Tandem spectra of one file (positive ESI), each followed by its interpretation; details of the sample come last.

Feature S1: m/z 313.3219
above 40% of base peak: m/z 296.296 [C19H38NO+]
10-40%: m/z 123.119 149.011 184.095 296.075 297.301
below 10%: m/z 95.949 102.094 104.106 [C5H14NO+] 105.076 109.100 [C8H13+] 111.110 150.017 151.147 160.078 172.077 175.063 180.083 183.942 188.068 195.120 207.151 224.205 226.120 229.291 239.235 [C16H31O+] 252.204 259.111 266.282 [C18H36N+] 274.180 295.285 297.150 297.939 298.794
What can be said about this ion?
Ion C19H41N2O+, likely [M+H]+ of C19H40N2O; structure open. (p = 0.96). Observed at 6.7 min.
Possible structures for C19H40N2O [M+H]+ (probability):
- N-(3-aminopropyl)hexadecanamide, CCCCCCCCCCCCCCCC(=O)NCCCN: 0.30
- something else: 0.70

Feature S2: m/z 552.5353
above 40% of base peak: m/z 264.270 [C18H34N+] 265.272 282.278 [C18H36NO+]
10-40%: m/z 85.097 109.104 165.009 236.227 239.236 [C16H31O+] 250.247 252.268 [C17H34N+] 278.284 [C19H36N+] 314.202 385.228 411.384 [C26H51O3+] 412.384 550.389
below 10%: m/z 82.062 94.063 121.100 [C9H13+] 133.086 142.026 155.102 156.937 204.991 241.063 248.239 [C17H30N+] 255.069 264.197 266.276 271.193 284.301 352.976 497.236 513.299 534.519 550.622
What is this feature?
ceramide; Cer 18:1;O2/17:0; C35H69NO3; [M+H]+. Double-bond positions are not determined. Observed at 9.2 min.

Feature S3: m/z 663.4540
above 40% of base peak: m/z 551.327 [C34H48O4P+] 607.393 [C38H56O4P+] 608.393 663.451 [C42H64O4P+ precursor]
10-40%: m/z 523.478 552.328
below 10%: m/z 87.048 109.104 123.116 [C9H15+] 165.086 201.127 [C14H17O+] 242.290 255.152 264.268 274.210 286.181 292.304 313.287 [C23H37+] 339.326 346.230 380.246 401.216 403.232 419.240 432.241 491.468 495.262 [C30H40O4P+] 496.266 503.318 524.506 553.333 554.353 608.495 625.485 645.529 661.558
What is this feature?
Ion C42H64O4P+, likely [M+H]+ of C42H63O4P; structure open. Likely class: Organic phosphoric acids and derivatives. (p = 0.91). Observed at 10.2 min.
Possible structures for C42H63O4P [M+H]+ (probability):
- Tris(2,4-di-tert-butylphenyl)phosphate, CC(C)(C)c1ccc(OP(=O)(Oc2ccc(C(C)(C)C)cc2C(C)(C)C)Oc2ccc(C(C)(C)C)cc2C(C)(C)C)c(C(C)(C)C)c1: 0.41
- something else: 0.59

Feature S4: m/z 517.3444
above 40% of base peak: m/z 251.047 307.110 [C16H20O4P+] 363.172 [C20H28O4P+] 364.175
10-40%: m/z 252.048 308.111 515.370
below 10%: m/z 109.104 160.078 174.065 176.014 184.835 199.108 [C7H20O4P+] 205.033 215.158 227.024 245.189 [C17H25O+] 262.256 263.171 280.304 293.093 [C15H18O4P+] 293.175 307.177 309.131 326.300 355.288 381.177 403.189 411.276 419.187 419.232 [C24H36O4P+] 420.240 474.401 476.286 476.315 515.491
Identity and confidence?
Ion C31H50O4P+, likely [M+H]+ of C31H49O4P; structure open. Likely class: Organic phosphoric acids and derivatives. (p = 0.91). Observed at 10.4 min.
Possible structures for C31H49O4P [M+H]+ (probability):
- CC(C)OP(=O)(Oc1ccc(C(C)(C)C)cc1C(C)(C)C)Oc1ccc(C(C)(C)C)cc1C(C)(C)C (in silico): 0.14
- CCCOP(=O)(Oc1ccc(C(C)(C)C)cc1C(C)(C)C)Oc1ccc(C(C)(C)C)cc1C(C)(C)C (in silico): 0.06
- something else: 0.80

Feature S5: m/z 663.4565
above 40% of base peak: m/z 495.268 [C30H40O4P+] 551.331 [C34H48O4P+] 607.393 [C38H56O4P+]
10-40%: m/z 439.204 [C26H32O4P+] 496.270 552.334 608.395 663.457 [C42H64O4P+ precursor]
below 10%: m/z 264.270 383.141 [C22H24O4P+] 440.208 497.278 [C30H42O4P+] 498.278 553.337 592.500 609.399
Annotation?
Neutral formula C42H63O4P ([M+H]+); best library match Tris(2,4-di-tert-butylphenyl)phosphate, SMILES CC(C)(C)c1cc(C(C)(C)C)ccc1OP(=O)(Oc1ccc(C(C)(C)C)cc1C(C)(C)C)Oc1ccc(C(C)(C)C)cc1C(C)(C)C. A positional isomer or stereoisomer could give the same spectrum. Compound class: Organic acids and derivatives > Organic phosphoric acids and derivatives. Observed at 13.0 min.

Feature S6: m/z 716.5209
above 40% of base peak: m/z 575.507 [C37H67O4+]
10-40%: m/z 90.979 93.071 [C7H9+] 95.086 [C7H11+] 109.103 115.076 [C6H11O2+] 133.105 164.007 182.019 184.072 [C5H15NO4P+] 216.928 240.246 299.041 320.260 [C20H34NO2+] 327.918 337.266 339.311 536.492 576.332 576.513 577.520 [C37H69O4+] 592.503 [C33H71NO5P+] 607.402 646.368
below 10%: m/z 97.068 141.167 162.137 165.127 [C11H17O+] 193.159 [C13H21O+] 226.961 309.219 314.287 364.911 518.568 [C36H72N+] 578.905 714.492
Identity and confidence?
Composition C39H75NO8P+; not identified further. Likely class: Glycerophospholipids. (p = 0.98). Observed at 13.1 min.

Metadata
Species named by the depositors: Homo sapiens
Instrument: maXis
Preparation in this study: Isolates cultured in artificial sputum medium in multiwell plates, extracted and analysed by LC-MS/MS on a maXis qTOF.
Medium: artificial sputum medium
Material: culture
Study: CF Strains ASM Media
Tags: Cystic Fibrosis, isolates, pathogen
Repository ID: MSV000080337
